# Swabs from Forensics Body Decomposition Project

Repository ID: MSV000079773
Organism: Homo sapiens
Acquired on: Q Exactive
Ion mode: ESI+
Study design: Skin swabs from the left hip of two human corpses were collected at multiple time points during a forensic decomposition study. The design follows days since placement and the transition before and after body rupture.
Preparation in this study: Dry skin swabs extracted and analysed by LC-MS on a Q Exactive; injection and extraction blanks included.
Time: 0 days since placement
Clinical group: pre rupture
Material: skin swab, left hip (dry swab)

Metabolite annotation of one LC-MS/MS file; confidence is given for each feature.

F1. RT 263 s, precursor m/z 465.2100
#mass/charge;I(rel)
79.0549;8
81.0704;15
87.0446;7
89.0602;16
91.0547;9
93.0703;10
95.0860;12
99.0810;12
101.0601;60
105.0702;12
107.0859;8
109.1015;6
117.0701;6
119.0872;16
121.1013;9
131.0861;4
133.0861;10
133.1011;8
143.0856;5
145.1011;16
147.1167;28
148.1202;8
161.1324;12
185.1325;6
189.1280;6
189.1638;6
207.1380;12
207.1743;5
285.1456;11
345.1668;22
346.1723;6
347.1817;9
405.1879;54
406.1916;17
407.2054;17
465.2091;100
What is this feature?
C22H34NaO9+; most likely C22H34O9 as [M+Na]+. No structure assigned. Estimated probability 0.93.
Annotated peaks: 79.0549: C6H7+; 81.0704: C6H9+; 87.0446: C4H7O2+; 89.0602: C4H9O2+; 91.0547: C7H7+; 93.0703: C7H9+; 95.0860: C7H11+; 99.0810: C6H11O+; 101.0601: C5H9O2+; 105.0702: C8H9+; 107.0859: C8H11+; 109.1015: C8H13+; 117.0701: C9H9+; 121.1013: C9H13+; 131.0861: C10H11+; 143.0856: C11H11+; 145.1011: C11H13+; 147.1167: C11H15+; 161.1324: C12H17+; 185.1325: C14H17+; 189.1280: C13H17O+; 189.1638: C14H21+; 207.1380: C13H19O2+; 207.1743: C14H23O+; 285.1456: C16H22NaO3+; 345.1668: C18H26NaO5+; 347.1817: C18H28NaO5+; 405.1879: C20H30NaO7+ (C2H4O2 lost); 465.2091: C22H34NaO9+ precursor

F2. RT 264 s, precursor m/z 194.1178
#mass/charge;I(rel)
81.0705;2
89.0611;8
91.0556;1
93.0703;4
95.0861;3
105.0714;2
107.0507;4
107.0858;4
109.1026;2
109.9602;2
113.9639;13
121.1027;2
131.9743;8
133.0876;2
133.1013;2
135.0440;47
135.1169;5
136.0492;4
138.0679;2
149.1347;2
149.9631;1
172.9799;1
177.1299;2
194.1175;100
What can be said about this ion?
Ion formula C11H16NO2+; adduct and structure open. Estimated probability 0.99.
Annotated peaks: 81.0705: C6H9+; 93.0703: C7H9+; 95.0861: C7H11+ (C4H5NO2 lost); 107.0858: C8H11+ (C3H5NO2 lost); 135.0440: C8H7O2+ (C3H9N lost); 135.1169: C10H15+ (CHNO2 lost); 194.1175: C11H16NO2+ precursor

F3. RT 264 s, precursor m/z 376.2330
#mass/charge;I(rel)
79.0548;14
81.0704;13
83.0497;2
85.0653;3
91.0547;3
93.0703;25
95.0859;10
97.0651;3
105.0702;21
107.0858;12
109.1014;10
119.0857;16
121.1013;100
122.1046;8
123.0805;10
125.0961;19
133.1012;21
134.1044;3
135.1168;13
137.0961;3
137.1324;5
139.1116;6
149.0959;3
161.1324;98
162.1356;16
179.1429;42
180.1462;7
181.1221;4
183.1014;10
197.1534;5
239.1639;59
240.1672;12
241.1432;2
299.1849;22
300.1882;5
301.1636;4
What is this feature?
C18H34NO7+; most likely C18H30O7 as [M+NH4]+. No structure assigned. Estimated probability 1.00.
Annotated peaks: 79.0548: C6H7+; 81.0704: C6H9+; 93.0703: C7H9+; 95.0859: C7H11+; 105.0702: C8H9+; 107.0858: C8H11+; 109.1014: C8H13+; 119.0857: C9H11+; 121.1013: C9H13+; 123.0805: C8H11O+; 125.0961: C8H13O+; 135.1168: C10H15+; 137.1324: C10H17+; 139.1116: C9H15O+; 161.1324: C12H17+; 179.1429: C12H19O+; 181.1221: C11H17O2+; 183.1014: C10H15O3+; 197.1534: C12H21O2+; 239.1639: C14H23O3+; 299.1849: C16H27O5+ (C2H7NO2 lost); 301.1636: C15H25O6+ (C3H9NO lost)

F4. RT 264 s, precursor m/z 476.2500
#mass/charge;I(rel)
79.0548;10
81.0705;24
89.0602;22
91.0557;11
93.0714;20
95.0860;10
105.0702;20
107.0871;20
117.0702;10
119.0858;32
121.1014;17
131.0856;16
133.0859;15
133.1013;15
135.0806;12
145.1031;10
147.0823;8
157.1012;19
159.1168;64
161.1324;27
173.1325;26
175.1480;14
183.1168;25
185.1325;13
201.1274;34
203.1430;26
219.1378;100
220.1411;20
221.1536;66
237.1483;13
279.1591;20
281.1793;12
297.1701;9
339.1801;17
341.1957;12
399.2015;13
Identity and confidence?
C22H38NO10+; most likely C22H34O10 as [M+NH4]+. No structure assigned. Estimated probability 0.96.
Annotated peaks: 79.0548: C6H7+; 81.0705: C6H9+; 89.0602: C4H9O2+; 95.0860: C7H11+; 105.0702: C8H9+; 117.0702: C9H9+; 119.0858: C9H11+; 121.1014: C9H13+; 131.0856: C10H11+; 135.0806: C9H11O+; 157.1012: C12H13+; 159.1168: C12H15+; 161.1324: C12H17+; 173.1325: C13H17+; 175.1480: C13H19+; 183.1168: C14H15+; 185.1325: C14H17+; 201.1274: C14H17O+; 203.1430: C14H19O+; 219.1378: C14H19O2+; 221.1536: C14H21O2+; 237.1483: C14H21O3+; 279.1591: C16H23O4+; 281.1793: C19H23NO+•; 297.1701: C16H25O5+; 339.1801: C18H27O6+; 341.1957: C18H29O6+; 399.2015: C20H31O8+ (C2H7NO2 lost)

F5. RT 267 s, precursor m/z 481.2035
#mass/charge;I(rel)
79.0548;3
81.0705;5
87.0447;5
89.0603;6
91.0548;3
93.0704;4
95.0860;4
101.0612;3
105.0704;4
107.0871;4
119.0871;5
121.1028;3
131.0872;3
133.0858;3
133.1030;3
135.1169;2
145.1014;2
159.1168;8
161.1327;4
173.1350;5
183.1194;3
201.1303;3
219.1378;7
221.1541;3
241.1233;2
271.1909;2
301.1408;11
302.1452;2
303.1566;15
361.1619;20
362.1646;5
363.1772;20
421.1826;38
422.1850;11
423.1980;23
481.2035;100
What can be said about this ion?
C22H34NaO10+; most likely C22H34O10 as [M+Na]+. No structure assigned. This ion alone may not settle the call. Estimated probability 0.91.
Annotated peaks: 79.0548: C6H7+; 81.0705: C6H9+; 87.0447: C4H7O2+; 89.0603: C4H9O2+; 91.0548: C7H7+; 93.0704: C7H9+; 95.0860: C7H11+; 105.0704: C8H9+; 135.1169: C10H15+; 145.1014: C11H13+; 159.1168: C12H15+; 161.1327: C12H17+; 219.1378: C14H19O2+; 221.1541: C14H21O2+; 241.1233: C16H17O2+; 271.1909: C15H27O4+; 301.1408: C16H22NaO4+; 303.1566: C16H24NaO4+; 361.1619: C18H26NaO6+; 363.1772: C18H28NaO6+; 421.1826: C20H30NaO8+ (C2H4O2 lost); 423.1980: C20H32NaO8+ (C2H2O2 lost); 481.2035: C22H34NaO10+ precursor
